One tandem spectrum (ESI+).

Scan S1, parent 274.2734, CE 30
strong (>30%): 274.2736 [C16H36NO2+ (precursor)]
medium (5-30%): 212.2370 [C14H30N+]
weak (<5%): 256.2632 [C16H34NO+] 106.0865 [C4H12NO2+] 99.0444 88.0761 [C4H10NO+]
Result: The ion is C16H36NO2+. tR 4.8 min.
Ranked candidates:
  Palmitic acid, CCCCCCCCCCCCCCCC(=O)O as [M+NH4]+, p=0.30
  Lauryldiethanolamine, CCCCCCCCCCCCN(CCO)CCO as [M+H]+, p=0.08
  not listed, p=0.62

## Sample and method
Species: Mus musculus
MS platform: Thermo Q Exactive HF-X Orbitrap
Run details: method: HILIC positive mode; material: Liver; treatment: fasting 18 h; genotype: hepatic Pptc7 knockout; extract: acetonitrile/methanol/water 4/4/2
Title: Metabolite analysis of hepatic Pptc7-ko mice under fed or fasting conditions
